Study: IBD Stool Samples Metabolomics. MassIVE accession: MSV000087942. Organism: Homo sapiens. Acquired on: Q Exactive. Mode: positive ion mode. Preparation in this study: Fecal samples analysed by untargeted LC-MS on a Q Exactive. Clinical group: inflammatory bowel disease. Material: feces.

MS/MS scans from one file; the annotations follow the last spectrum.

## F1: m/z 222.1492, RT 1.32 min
strong (>30%): 122.097 [C8H12N+] 222.149 [C13H20NO2+ (precursor)]
medium (5-30%): 55.055 [C4H7+] 101.060 [C5H9O2+] 153.042 155.975 200.973 206.082
weak (<5%): 83.049 [C5H7O+] 113.964 123.100 131.975 137.965 141.959 156.983 159.970 177.957 188.071
## F2: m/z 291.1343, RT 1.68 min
strong (>30%): 291.134 [C15H19N2O4+ (precursor)]
medium (5-30%): 110.060 [C6H8NO+] 136.076 [C8H10NO+] 164.071 [C9H10NO2+] 182.082 [C9H12NO3+] 228.102 [C14H14NO2+ loss of CH5NO2] 273.124 [C15H17N2O3+ loss of H2O] 274.108 [C15H16NO4+ loss of NH3]
weak (<5%): 120.045 [C7H6NO+] 122.060 [C7H8NO+] 137.060 [C8H9O2+] 165.074 183.085 214.087 [C13H12NO2+ loss of C2H7NO2] 218.105 229.105 229.134 [C14H17N2O+ loss of CH2O3] 256.097 [C15H14NO3+ loss of H2O + NH3] 275.111
## F3: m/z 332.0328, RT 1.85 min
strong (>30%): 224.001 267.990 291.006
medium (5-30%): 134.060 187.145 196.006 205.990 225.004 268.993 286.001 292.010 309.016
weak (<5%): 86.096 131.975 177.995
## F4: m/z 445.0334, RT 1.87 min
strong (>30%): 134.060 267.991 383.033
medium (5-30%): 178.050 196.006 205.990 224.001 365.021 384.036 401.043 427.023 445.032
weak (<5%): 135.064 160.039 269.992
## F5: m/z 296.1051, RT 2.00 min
strong (>30%): 152.026 [C8H7ClN+] 198.032 [C9H9ClNO2+ loss of C6H10O] 296.105 [C15H19ClNO3+ (precursor)]
medium (5-30%): 96.081 [C6H10N+] 136.076 [C8H10NO+] 153.030 154.023 169.005 [C8H6ClO2+] 170.037 [C8H9ClNO+] 171.003 199.036 200.029 224.000 267.990 270.029
weak (<5%): 208.029 226.039
## F6: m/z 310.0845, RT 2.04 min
strong (>30%): 152.027 [C8H7ClN+] 198.032 [C9H9ClNO2+] 310.084 [C15H17ClNO4+ (precursor)]
medium (5-30%): 84.081 [C5H10N+] 141.010 [C7H6ClO+] 142.087 [C7H12NO2+] 146.027 153.030 154.023 169.005 [C8H6ClO2+] 170.037 [C8H9ClNO+] 171.003 172.034 199.036 200.029 264.079 [C14H15ClNO2+ loss of CH2O2]
weak (<5%): 125.016 [C7H6Cl+]
## F7: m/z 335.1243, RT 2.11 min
strong (>30%): 317.113 [C16H17N2O5+ loss of H2O] 335.124 [C16H19N2O6+ (precursor)]
medium (5-30%): 164.071 [C9H10NO2+] 182.082 [C9H12NO3+] 206.118 [C12H16NO2+] 299.103 [C16H15N2O4+ loss of 2 H2O] 300.087 [C16H14NO5+ loss of H2O + NH3] 318.097 [C16H16NO6+ loss of NH3] 318.117
weak (<5%): 136.040 [C7H6NO2+] 136.076 [C8H10NO+] 234.124 319.101 319.202
## F8: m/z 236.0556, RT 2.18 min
strong (>30%): 218.045 [C11H8NO4+ loss of H2O] 236.056 [C11H10NO5+ (precursor)]
medium (5-30%): 73.011 84.081 86.097 87.044 90.977 94.065 135.081 136.039 [C7H6NO2+] 136.112 144.965 145.032 164.955 178.051 [C9H8NO3+ loss of C2H2O2] 190.050 [C10H8NO3+ loss of CH2O2] 192.067 [C10H10NO3+ loss of CO2] 196.061 213.923 219.049
## F9: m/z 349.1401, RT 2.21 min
strong (>30%): 331.129 [C17H19N2O5+ loss of H2O] 349.140 [C17H21N2O6+ (precursor)]
medium (5-30%): 84.081 [C5H10N+] 299.103 [C16H15N2O4+ loss of CH6O2] 317.113 [C16H17N2O5+ loss of CH4O] 332.132
weak (<5%): 70.065 [C4H8N+] 72.081 [C4H10N+] 86.097 [C5H12N+] 91.890 116.071 [C5H10NO2+] 128.869 166.929 178.086 [C10H12NO2+] 196.098 [C10H14NO3+] 219.079 226.024 228.262 239.081 300.107 318.119
## F10: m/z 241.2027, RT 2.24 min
strong (>30%): 114.092 [C6H12NO+] 156.113 [C7H14N3O+ loss of C5H11N] 241.202 [C12H25N4O+ (precursor)]
medium (5-30%): 69.070 [C5H9+] 113.108 [C6H13N2+] 115.087 [C5H11N2O+] 131.118 [C6H15N2O+] 173.140 [C7H17N4O+ loss of C5H8]
weak (<5%): 72.081 [C4H10N+] 86.097 [C5H12N+] 115.095 157.116 174.143
## F11: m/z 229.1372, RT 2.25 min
strong (>30%): 138.092 [C8H12NO+ loss of C3H9NS] 155.118 [C8H15N2O+ loss of C3H6S] 156.084 [C8H14NS+ loss of C3H7NO] 170.064 [C8H12NOS+ loss of C3H9N]
medium (5-30%): 75.027 [C3H7S+] 126.091 [C7H12NO+] 157.088 212.111 [C11H18NOS+ loss of NH3] 229.137 [C11H21N2OS+ (precursor)]
weak (<5%): 95.086 [C7H11+] 116.071 128.017 [C5H6NOS+] 158.097 212.129 213.114
## F12: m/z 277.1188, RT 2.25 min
strong (>30%): 259.108 [C14H15N2O3+ loss of H2O] 277.119 [C14H17N2O4+ (precursor)]
medium (5-30%): 260.111
weak (<5%): 231.113 [C13H15N2O2+ loss of CH2O2]
## F13: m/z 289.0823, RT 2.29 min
strong (>30%): 271.072 [C14H11N2O4+ loss of H2O] 289.082 [C14H13N2O5+ (precursor)]
medium (5-30%): 178.050 [C9H8NO3+] 227.082 [C13H11N2O2+ loss of CH2O3] 272.075
weak (<5%): 70.065 [C4H8N+] 90.977 217.061 [C11H9N2O3+ loss of C3H4O2] 228.085 243.077 [C13H11N2O3+ loss of CH2O2]
## F14: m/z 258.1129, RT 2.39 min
strong (>30%): 240.102 [C15H14NO2+ loss of H2O] 258.113 [C15H16NO3+ (precursor)]
medium (5-30%): 241.106
## F15: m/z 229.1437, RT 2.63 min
strong (>30%): 133.102 [C10H13+ loss of C2H8O4] 151.112 [C10H15O+ loss of C2H6O3] 193.123 [C12H17O2+ loss of 2 H2O] 211.133 [C12H19O3+ loss of H2O]
medium (5-30%): 69.070 [C5H9+] 81.070 [C6H9+] 91.054 [C7H7+] 93.070 [C7H9+] 105.070 [C8H9+] 109.065 [C7H9O+] 119.086 [C9H11+] 131.086 [C10H11+ loss of C2H10O4] 134.105 137.060 147.117 [C11H15+ loss of CH6O4] 155.070 [C8H11O3+ loss of C4H10O] 175.112 [C12H15O+ loss of 3 H2O] 194.126
weak (<5%): 107.086 [C8H11+] 152.115 165.128 [C11H17O+ loss of CH2O2 + H2O] 212.136
## F16: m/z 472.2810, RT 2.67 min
strong (>30%): 72.081 [C4H10N+] 206.118 [C12H16NO2+] 236.128 [C13H18NO3+] 472.281 [C26H38N3O5+ (precursor)]
medium (5-30%): 70.066 [C4H8N+] 84.081 [C5H10N+] 86.097 [C5H12N+] 91.889 107.049 [C7H7O+] 128.097 135.889 137.060 [C8H9O2+] 149.060 [C9H9O2+] 205.134 [C12H17N2O+] 207.122 220.134 [C13H18NO2+] 235.145 [C13H19N2O2+] 237.132 250.144 [C14H20NO3+] 276.142 276.208 [C16H26N3O+] 307.202 [C17H27N2O3+] 317.150 [C17H21N2O4+] 318.154 319.156 327.699 429.725 437.535
## F17: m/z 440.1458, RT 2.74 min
strong (>30%): 405.108 [C22H17N2O6+ loss of H2O + NH3] 422.135 [C22H20N3O6+ loss of H2O] 440.146 [C22H22N3O7+ (precursor)]
medium (5-30%): 72.081 [C4H10N+] 206.118 [C12H16NO2+] 296.109 297.051 [C15H9N2O5+] 317.114 [C16H17N2O5+] 359.102 [C21H15N2O4+ loss of CH7NO3] 377.114 [C21H17N2O5+ loss of CH5NO2] 387.098 [C22H15N2O5+ loss of 2 H2O + NH3] 388.101 406.112 423.118 423.142
weak (<5%): 70.066 [C4H8N+] 147.045 [C9H7O2+] 278.099 295.106 315.061 [C15H11N2O6+] 360.107
## F18: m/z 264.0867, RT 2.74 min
strong (>30%): 246.076 [C13H12NO4+ loss of H2O]
medium (5-30%): 70.066 [C4H8N+] 73.011 114.118 116.071 [C5H10NO2+] 120.081 [C8H10N+] 122.097 145.102 [C11H13+] 169.087 228.066 [C13H10NO3+ loss of 2 H2O] 247.080 247.133 264.087 [C13H14NO5+ (precursor)]
weak (<5%): 88.928 95.086 [C7H11+] 107.049 [C7H7O+] 157.050 [C7H9O4+] 158.896 176.071 [C10H10NO2+ loss of C3H4O3] 200.212 240.049
## F19: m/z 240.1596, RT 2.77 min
strong (>30%): 70.065 [C4H8N+] 116.071 [C5H10NO2+] 240.160 [C13H22NO3+ (precursor)]
medium (5-30%): 55.055 [C4H7+] 73.029 [C3H5O2+] 83.086 [C6H11+] 89.060 91.889 95.086 [C7H11+] 97.101 [C7H13+] 109.065 [C7H9O+] 109.917 124.112 [C8H14N+] 125.097 [C8H13O+] 133.086 159.117 [C12H15+ loss of CH7NO3] 159.969 168.994 181.068 195.123
weak (<5%): 83.891 122.931 131.975 167.071 [C9H11O3+ loss of C4H11N] 183.984
## F20: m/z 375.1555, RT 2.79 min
strong (>30%): 69.034 [C4H5O+] 89.060 [C4H9O2+] 133.086 [C6H13O3+]
medium (5-30%): 70.066 [C4H8N+] 73.029 [C3H5O2+] 74.097 [C4H12N+] 84.081 [C5H10N+] 86.097 [C5H12N+] 87.044 [C4H7O2+] 99.044 [C5H7O2+] 100.052 104.053 111.044 [C6H7O2+] 120.081 [C8H10N+] 129.055 [C6H9O3+] 130.087 [C6H12NO2+] 143.118 [C7H15N2O+] 172.116 177.112 [C8H17O4+] 188.071 [C11H10NO2+] 196.061 [C9H10NO4+] 212.066 217.107 [C10H17O5+] 217.137 357.145 [C19H21N2O5+ loss of H2O] 360.206 373.434 375.156 [C19H23N2O6+ (precursor)]
## F21: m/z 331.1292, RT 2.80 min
strong (>30%): 313.118 [C17H17N2O4+ loss of H2O] 331.129 [C17H19N2O5+ (precursor)]
medium (5-30%): 108.081 [C7H10N+] 295.108 [C17H15N2O3+ loss of 2 H2O] 296.111 314.122
## F22: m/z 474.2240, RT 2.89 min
strong (>30%): 299.103 [C16H15N2O4+] 317.113 [C16H17N2O5+]
medium (5-30%): 300.106 318.117
weak (<5%): 126.092 [C7H12NO+]

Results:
F1 (222.1492): Composition C13H20NO2+; not identified further.
F2 (291.1343): Composition C15H19N2O4+; not identified further.
F3 (332.0328): Unknown.
F4 (445.0334): Unassigned.
F5 (296.1051): Likely formula C15H18ClNO3 ([M+H]+, ion C15H19ClNO3+).
F6 (310.0845): Likely formula C15H16ClNO4 ([M+H]+, ion C15H17ClNO4+).
Structure candidates for C15H16ClNO4 [M+H]+, most likely first: O=C(O)CC1=CCCN(C(C(=O)O)c2ccccc2Cl)C1 (in silico) (12%) | O=C(O)CC1=CCN(C(C(=O)O)c2ccccc2Cl)CC1 (in silico) (3%) | none of these (85%)
F7 (335.1243): Composition C16H19N2O6+; not identified further.
F8 (236.0556): Composition C11H10NO5+; not identified further.
F9 (349.1401): Likely formula C17H20N2O6 ([M+H]+, ion C17H21N2O6+).
F10 (241.2027): Likely formula C12H24N4O ([M+H]+, ion C12H25N4O+).
Structure candidates for C12H24N4O [M+H]+, most likely first: CC(=O)NCCCCNC(N)=NCC=C(C)C (29%) | CC(=O)NCCCCN(CC=C(C)C)C(=N)N (24%) | none of these (47%)
F11 (229.1372): Ion formula probably C11H21N2OS+.
F12 (277.1188): Likely formula C14H16N2O4 ([M+H]+, ion C14H17N2O4+).
F13 (289.0823): Likely formula C14H12N2O5 ([M+H]+, ion C14H13N2O5+).
F14 (258.1129): Likely formula C15H15NO3 ([M+H]+, ion C15H16NO3+).
F15 (229.1437): Likely formula C12H20O4 ([M+H]+, ion C12H21O4+).
Structure candidates for C12H20O4 [M+H]+, most likely first: 11-hydroxy-9,10-dihydrojasmonic acid, CC(O)CCCC1C(=O)CCC1CC(=O)O (9%) | 12-hydroxy-9,10-dihydrojasmonic acid, O=C(O)CC1CCC(=O)C1CCCCCO (6%) | CCC(O)CCC1C(=O)CCC1CC(=O)O (in silico) (3%) | none of these (82%)
F16 (472.2810): Likely formula C26H37N3O5 ([M+H]+, ion C26H38N3O5+).
Structure candidates for C26H37N3O5 [M+H]+, most likely first: COc1cc(CCC(=O)NCCCN(CCCCN)C(=O)CCc2ccc(O)cc2)ccc1O (in silico) (12%) | COc1cc(CCC(=O)N(CCCCN)CCCNC(=O)CCc2ccc(O)cc2)ccc1O (in silico) (5%) | none of these (83%)
F17 (440.1458): Likely formula C22H21N3O7 ([M+H]+, ion C22H22N3O7+).
F18 (264.0867): Ion formula probably C13H14NO5+.
F19 (240.1596): Composition C13H22NO3+; not identified further.
F20 (375.1555): Ion formula probably C19H23N2O6+.
F21 (331.1292): Likely formula C17H18N2O5 ([M+H]+, ion C17H19N2O5+).
F22 (474.2240): Composition C24H32N3O7+; not identified further.
